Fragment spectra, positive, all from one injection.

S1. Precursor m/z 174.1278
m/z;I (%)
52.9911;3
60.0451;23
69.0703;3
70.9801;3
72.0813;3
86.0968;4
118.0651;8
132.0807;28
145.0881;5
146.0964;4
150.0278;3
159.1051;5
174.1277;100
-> Fragment formulas: 146.0964 C10H12N+, 132.0807 C9H10N+, 118.0651 C8H8N+, 86.0968 C5H12N+, 72.0813 C4H10N+, 69.0703 C5H9+. Likely formula C12H15N ([M+H]+, ion C12H16N+). Confidence 0.93. tR 1.2 min.
Possible structures for C12H15N [M+H]+ (probability): 2,2,4-Trimethyl-1,2-dihydroquinoline, CC1=CC(C)(C)Nc2ccccc21 0.23 | none of these 0.77

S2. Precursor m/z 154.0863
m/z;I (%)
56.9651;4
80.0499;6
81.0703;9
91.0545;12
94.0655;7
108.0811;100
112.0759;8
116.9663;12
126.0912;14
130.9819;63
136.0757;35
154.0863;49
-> Peaks explained: 136.0757 C8H10NO+, 126.0912 C7H12NO+, 108.0811 C7H10N+, 91.0545 C7H7+. The ion is C8H12NO2+. Confidence 1.00. tR 1.2 min.

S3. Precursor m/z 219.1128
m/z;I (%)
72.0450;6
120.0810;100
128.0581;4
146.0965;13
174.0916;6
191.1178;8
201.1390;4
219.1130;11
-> Fragment formulas: 146.0965 C10H12N+, 120.0810 C8H10N+. The ion is C12H15N2O2+. Likely class: Carboxylic acids and derivatives. Confidence 1.00. tR 1.3 min.
Possible structures for C12H14N2O2 [M+H]+ (probability): Cyclo(L-Phe-Ala), CC1NC(=O)C(Cc2ccccc2)NC1=O 0.46 | none of these 0.54

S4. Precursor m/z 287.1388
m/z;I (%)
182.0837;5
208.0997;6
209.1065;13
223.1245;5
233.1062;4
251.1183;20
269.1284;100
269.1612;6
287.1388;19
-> Peaks explained: 269.1284 C16H17N2O2+, 251.1183 C16H15N2O+, 223.1245 C15H15N2+. Likely formula C16H18N2O3 ([M+H]+, ion C16H19N2O3+). Likely class: Harmala alkaloids. Confidence 0.99. tR 1.3 min.
Possible structures for C16H18N2O3 [M+H]+ (probability): OCC(O)C(O)CCc1nccc2c1[nH]c1ccccc12 (in silico) 0.11 | none of these 0.89

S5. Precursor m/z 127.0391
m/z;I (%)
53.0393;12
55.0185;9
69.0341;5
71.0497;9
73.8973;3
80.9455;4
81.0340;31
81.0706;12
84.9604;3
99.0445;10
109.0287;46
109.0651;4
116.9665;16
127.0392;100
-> Fragment formulas: 109.0287 C6H5O2+, 99.0445 C5H7O2+, 81.0340 C5H5O+, 53.0393 C4H5+. The ion is C6H7O3+. Confidence 1.00. tR 1.5 min.

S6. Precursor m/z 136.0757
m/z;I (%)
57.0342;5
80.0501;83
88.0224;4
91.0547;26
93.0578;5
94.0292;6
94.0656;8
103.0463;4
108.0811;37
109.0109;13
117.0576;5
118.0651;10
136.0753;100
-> Fragments: 118.0651 C8H8N+, 108.0811 C7H10N+, 94.0656 C6H8N+, 94.0292 C5H4NO+, 91.0547 C7H7+, 80.0501 C5H6N+. The ion is C8H10NO+. Confidence 1.00. tR 1.6 min.

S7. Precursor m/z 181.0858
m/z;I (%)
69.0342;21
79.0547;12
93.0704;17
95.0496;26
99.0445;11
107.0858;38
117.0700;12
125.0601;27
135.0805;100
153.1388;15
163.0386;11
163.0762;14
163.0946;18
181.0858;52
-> Fragments: 135.0805 C9H11O+, 125.0601 C7H9O2+, 107.0858 C8H11+, 95.0496 C6H7O+, 93.0704 C7H9+, 69.0342 C4H5O+. The ion is C10H13O3+. Confidence 1.00. tR 1.6 min.

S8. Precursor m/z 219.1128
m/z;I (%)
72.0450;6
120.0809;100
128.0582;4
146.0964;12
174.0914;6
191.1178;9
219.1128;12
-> Assigned ions: 191.1178 C11H15N2O+, 174.0914 C11H12NO+, 146.0964 C10H12N+, 120.0809 C8H10N+. The ion is C12H15N2O2+. Likely class: Carboxylic acids and derivatives. Confidence 1.00. tR 1.6 min.
Possible structures for C12H14N2O2 [M+H]+ (probability): Cyclo(L-Phe-Ala), CC1NC(=O)C(Cc2ccccc2)NC1=O 0.46 | none of these 0.54

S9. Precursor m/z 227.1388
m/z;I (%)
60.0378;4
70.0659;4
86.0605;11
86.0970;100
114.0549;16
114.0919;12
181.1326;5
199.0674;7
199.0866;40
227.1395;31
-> Likely formula C11H18N2O3 ([M+H]+, ion C11H19N2O3+). Likely class: Carboxylic acids and derivatives. Confidence 0.96. tR 1.7 min.
Possible structures for C11H18N2O3 [M+H]+ (probability): CC(C)CC1NC(=O)C2C(O)CCN2C1=O 0.10 | CC(C)CC1N=C(O)C2CCC(O)N2C1=O 0.09 | cyclo(L-Leu-L-4-Hyp), CC(C)CC1NC(=O)C2CC(O)CN2C1=O 0.04 | none of these 0.77

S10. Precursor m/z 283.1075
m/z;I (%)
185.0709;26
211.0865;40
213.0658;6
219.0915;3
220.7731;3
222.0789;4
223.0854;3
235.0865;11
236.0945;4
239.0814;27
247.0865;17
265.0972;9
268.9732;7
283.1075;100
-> Assigned ions: 239.0814 C14H11N2O2+, 211.0865 C13H11N2O+. The ion is C16H15N2O3+. Confidence 1.00. tR 1.7 min.

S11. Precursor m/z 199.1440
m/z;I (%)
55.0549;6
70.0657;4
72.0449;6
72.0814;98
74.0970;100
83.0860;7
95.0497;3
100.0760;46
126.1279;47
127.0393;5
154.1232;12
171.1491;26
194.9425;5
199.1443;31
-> Fragment formulas: 74.0970 C4H12N+, 72.0814 C4H10N+. The ion is C10H19N2O2+. Confidence 1.00. tR 1.8 min.

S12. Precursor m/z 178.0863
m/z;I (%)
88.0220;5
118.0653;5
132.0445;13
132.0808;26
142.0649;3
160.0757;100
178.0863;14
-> Fragment formulas: 160.0757 C10H10NO+, 132.0808 C9H10N+, 132.0445 C8H6NO+, 118.0653 C8H8N+. Likely formula C10H11NO2 ([M+H]+, ion C10H12NO2+). Confidence 0.90. tR 1.8 min.
Possible structures for C10H11NO2 [M+H]+ (probability): 3-(2-hydroxyethyl)-1,3-dihydroindol-2-one, O=C1Nc2ccccc2C1CCO 0.09 | 3-hydroxy-1,3,4,5-tetrahydro-1-benzazepin-2-one, O=C1Nc2ccccc2CCC1O 0.08 | 3a-Hydroxyfuroindoline, OC12CCOC1Nc1ccccc12 0.04 | CC1c2ccccc2NC(=O)C1O (in silico) 0.03 | none of these 0.76

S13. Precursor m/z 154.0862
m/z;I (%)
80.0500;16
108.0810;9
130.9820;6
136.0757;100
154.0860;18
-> Peaks explained: 136.0757 C8H10NO+, 80.0500 C5H6N+. Likely formula C8H11NO2 ([M+H]+, ion C8H12NO2+). Confidence 0.82. tR 1.8 min.
Possible structures for C8H11NO2 [M+H]+ (probability): 1-[5-(hydroxymethyl)-1H-pyrrol-2-yl]propan-1-one, CCC(=O)c1ccc(CO)[nH]1 0.07 | 4-(1H-pyrrol-2-yl)butanoic acid, O=C(O)CCCc1ccc[nH]1 0.04 | none of these 0.89

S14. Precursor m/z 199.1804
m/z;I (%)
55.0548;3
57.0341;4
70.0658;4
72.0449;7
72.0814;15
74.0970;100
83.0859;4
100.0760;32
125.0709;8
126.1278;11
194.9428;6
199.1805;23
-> Peaks explained: 126.1278 C8H16N+, 100.0760 C5H10NO+, 83.0859 C6H11+, 74.0970 C4H12N+, 72.0814 C4H10N+, 72.0449 C3H6NO+. Likely formula C11H22N2O ([M+H]+, ion C11H23N2O+). Likely class: Organic carbonic acids and derivatives. Confidence 0.92. tR 1.9 min.
Possible structures for C11H22N2O [M+H]+ (probability): 3-cyclohexyl-1,1-diethylurea, CCN(CC)C(=O)NC1CCCCC1 0.41 | none of these 0.59

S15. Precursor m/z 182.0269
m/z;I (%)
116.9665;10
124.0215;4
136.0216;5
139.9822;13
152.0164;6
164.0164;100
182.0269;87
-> Fragment formulas: 164.0164 C8H6NOS+, 152.0164 C7H6NOS+, 136.0216 C7H6NS+, 124.0215 C6H6NS+. Likely formula C8H7NO2S ([M+H]+, ion C8H8NO2S+). Confidence 0.89. tR 1.9 min.
Possible structures for C8H7NO2S [M+H]+ (probability): OCc1ccc(-c2nccs2)o1 (in silico) 0.21 | none of these 0.79

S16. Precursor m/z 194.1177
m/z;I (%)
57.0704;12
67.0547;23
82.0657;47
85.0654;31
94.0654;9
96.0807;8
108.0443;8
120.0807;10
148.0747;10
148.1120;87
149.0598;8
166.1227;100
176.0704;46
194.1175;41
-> The ion is C11H16NO2+. Confidence 0.99. tR 2.0 min.

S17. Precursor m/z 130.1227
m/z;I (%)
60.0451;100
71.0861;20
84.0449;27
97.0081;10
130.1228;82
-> Main product ions: 71.0861 C5H11+, 60.0451 C2H6NO+. Likely formula C7H15NO ([M+H]+, ion C7H16NO+). Confidence 0.96. tR 2.0 min.
Possible structures for C7H15NO [M+H]+ (probability): N-(2-methylbutyl)acetamide, CCC(C)CNC(C)=O 0.11 | N-pentylacetamide, CCCCCNC(C)=O 0.09 | N-(3-Methylbutyl)acetamide, CC(=O)NCCC(C)C 0.07 | none of these 0.73

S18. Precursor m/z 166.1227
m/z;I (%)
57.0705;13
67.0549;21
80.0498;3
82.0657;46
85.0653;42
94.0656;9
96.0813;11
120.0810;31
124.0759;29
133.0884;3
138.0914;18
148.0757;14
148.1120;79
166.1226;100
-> Fragments: 148.1120 C10H14N+, 85.0653 C5H9O+, 82.0657 C5H8N+. The ion is C10H16NO+. Confidence 1.00. tR 2.0 min.

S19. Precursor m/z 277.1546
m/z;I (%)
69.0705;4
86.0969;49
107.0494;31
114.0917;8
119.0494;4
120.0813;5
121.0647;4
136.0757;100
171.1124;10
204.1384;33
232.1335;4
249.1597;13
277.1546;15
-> Characteristic ions: 136.0757 tyrosine immonium, 86.0969 leucine/isoleucine immonium. Neutral formula C15H20N2O3 ([M+H]+); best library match Cyclo(Tyr-Leu), SMILES CC(C)CC1NC(=O)C(Cc2ccc(O)cc2)NC1=O. A positional isomer or stereoisomer could give the same spectrum. Belongs to Organic acids and derivatives / Carboxylic acids and derivatives. tR 2.1 min.

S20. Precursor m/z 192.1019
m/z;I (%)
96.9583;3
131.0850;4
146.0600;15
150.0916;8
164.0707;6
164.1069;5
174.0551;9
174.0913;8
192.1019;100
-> Peaks explained: 174.0913 C11H12NO+, 164.0707 C9H10NO2+, 150.0916 C9H12NO+, 146.0600 C9H8NO+. The ion is C11H14NO2+. Confidence 0.97. tR 2.1 min.

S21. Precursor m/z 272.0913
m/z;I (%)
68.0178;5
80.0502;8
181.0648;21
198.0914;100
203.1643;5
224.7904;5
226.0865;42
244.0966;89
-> Assigned ions: 244.0966 C14H14NO3+, 226.0865 C14H12NO2+, 198.0914 C13H12NO+, 181.0648 C13H9O+, 80.0502 C5H6N+. The ion is C15H14NO4+. Likely class: Carboxylic acids and derivatives. Confidence 0.99. tR 2.1 min.
Possible structures for C15H13NO4 [M+H]+ (probability): O=Cc1ccc2n1C(Cc1ccc(O)cc1)C(=O)OC2 0.10 | none of these 0.90

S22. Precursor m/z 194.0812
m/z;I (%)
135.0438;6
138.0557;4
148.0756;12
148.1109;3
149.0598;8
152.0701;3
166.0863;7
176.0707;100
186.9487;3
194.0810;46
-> Fragment formulas: 176.0707 C10H10NO2+, 166.0863 C9H12NO2+, 149.0598 C9H9O2+, 148.0756 C9H10NO+. Likely formula C10H11NO3 ([M+H]+, ion C10H12NO3+). Confidence 0.89. tR 2.2 min.

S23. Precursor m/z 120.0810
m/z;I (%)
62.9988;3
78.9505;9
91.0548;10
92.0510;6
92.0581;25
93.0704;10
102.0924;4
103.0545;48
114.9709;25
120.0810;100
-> Fragment formulas: 103.0545 C8H7+, 93.0704 C7H9+, 91.0548 C7H7+. The ion is C8H10N+. Confidence 1.00. tR 2.2 min.

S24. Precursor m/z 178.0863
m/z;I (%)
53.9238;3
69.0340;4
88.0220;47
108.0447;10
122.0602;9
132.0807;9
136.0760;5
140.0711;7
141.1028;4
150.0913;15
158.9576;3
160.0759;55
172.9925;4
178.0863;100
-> The ion is C10H12NO2+. Confidence 0.99. tR 2.2 min.

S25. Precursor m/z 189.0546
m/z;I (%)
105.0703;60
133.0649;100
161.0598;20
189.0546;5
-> The ion is C11H9O3+. Confidence 1.00. tR 2.2 min.

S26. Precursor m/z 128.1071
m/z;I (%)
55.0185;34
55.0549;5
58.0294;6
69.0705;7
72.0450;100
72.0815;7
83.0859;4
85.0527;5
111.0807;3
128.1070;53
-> Assigned ions: 72.0815 C4H10N+, 72.0450 C3H6NO+, 69.0705 C5H9+, 58.0294 C2H4NO+, 55.0549 C4H7+, 55.0185 C3H3O+. Likely formula C7H13NO ([M+H]+, ion C7H14NO+). Likely class: Carboxylic acids and derivatives. Confidence 0.99. tR 2.3 min.

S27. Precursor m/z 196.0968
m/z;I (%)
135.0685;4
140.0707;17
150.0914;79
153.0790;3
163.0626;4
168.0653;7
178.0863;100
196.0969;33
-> The ion is C10H14NO3+. Confidence 1.00. tR 2.3 min.

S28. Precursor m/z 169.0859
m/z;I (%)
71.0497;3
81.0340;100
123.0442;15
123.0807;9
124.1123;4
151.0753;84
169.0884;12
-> Fragments: 151.0753 C9H11O2+, 123.0807 C8H11O+, 123.0442 C7H7O2+, 81.0340 C5H5O+. Likely formula C9H12O3 ([M+H]+, ion C9H13O3+). Confidence 0.99. tR 2.3 min.
Possible structures for C9H12O3 [M+H]+ (probability): Furfuryl butyrate, CCCC(=O)OCc1ccco1 0.34 | none of these 0.66

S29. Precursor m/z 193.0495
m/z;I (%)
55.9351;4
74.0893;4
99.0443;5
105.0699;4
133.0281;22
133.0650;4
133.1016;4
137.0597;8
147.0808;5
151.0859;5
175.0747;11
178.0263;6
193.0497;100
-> Fragments: 137.0597 C8H9O2+, 133.0281 C8H5O2+. Likely formula C10H8O4 ([M+H]+, ion C10H9O4+). Confidence 0.92. tR 2.3 min.
Possible structures for C10H8O4 [M+H]+ (probability): Isoscopoletin, COc1cc2oc(=O)ccc2cc1O 0.33 | COc1ccc2ccc(=O)oc2c1O 0.08 | 1-hydroxy-7-methoxyisochromen-3-one, COc1ccc2cc(=O)oc(O)c2c1 0.03 | none of these 0.56

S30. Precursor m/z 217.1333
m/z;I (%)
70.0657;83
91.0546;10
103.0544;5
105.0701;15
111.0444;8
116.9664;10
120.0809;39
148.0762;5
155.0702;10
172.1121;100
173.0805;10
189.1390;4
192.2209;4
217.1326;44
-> Likely formula C13H16N2O ([M+H]+, ion C13H17N2O+). Confidence 0.75. tR 2.3 min.

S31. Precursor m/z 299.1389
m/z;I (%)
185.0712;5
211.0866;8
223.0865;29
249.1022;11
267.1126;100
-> Assigned ions: 267.1126 C16H15N2O2+, 249.1022 C16H13N2O+, 223.0865 C14H11N2O+, 211.0866 C13H11N2O+, 185.0712 C11H9N2O+. Likely formula C17H18N2O3 ([M+H]+, ion C17H19N2O3+). Likely class: Harmala alkaloids. Confidence 0.99. tR 2.3 min.

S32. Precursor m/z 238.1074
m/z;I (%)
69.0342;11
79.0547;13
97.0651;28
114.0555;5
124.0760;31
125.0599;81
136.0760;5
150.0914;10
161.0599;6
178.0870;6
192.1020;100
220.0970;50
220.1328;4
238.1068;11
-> Fragment formulas: 220.0970 C12H14NO3+, 192.1020 C11H14NO2+, 125.0599 C7H9O2+. Likely formula C12H15NO4 ([M+H]+, ion C12H16NO4+). Confidence 0.71. tR 2.4 min.

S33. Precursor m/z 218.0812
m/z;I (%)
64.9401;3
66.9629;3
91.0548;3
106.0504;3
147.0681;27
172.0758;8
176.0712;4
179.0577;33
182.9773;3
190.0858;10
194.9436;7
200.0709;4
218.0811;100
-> Fragment formulas: 190.0858 C11H12NO2+, 176.0712 C10H10NO2+, 172.0758 C11H10NO+. The ion is C12H12NO3+. Confidence 0.99. tR 2.4 min.
Possible structures for C12H11NO3 [M+H]+ (probability): 1-(2-oxo-3,4-dihydro-1H-quinolin-6-yl)propane-1,2-dione, CC(=O)C(=O)c1ccc2c(c1)CCC(=O)N2 0.34 | 1-(1-methyl-2-oxo-3H-indol-5-yl)propane-1,2-dione, CC(=O)C(=O)c1ccc2c(c1)CC(=O)N2C 0.26 | none of these 0.40

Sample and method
Organisms in the study include: Botrytis cinerea, Bacillus subtilis
Mass spectrometer: Q Exactive HF
Preparation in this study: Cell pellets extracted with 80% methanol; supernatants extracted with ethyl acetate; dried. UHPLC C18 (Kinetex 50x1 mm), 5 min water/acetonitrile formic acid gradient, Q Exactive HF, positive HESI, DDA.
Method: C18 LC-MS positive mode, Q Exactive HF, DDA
Project: Botrytis-Bacillus - Interaction
Accession: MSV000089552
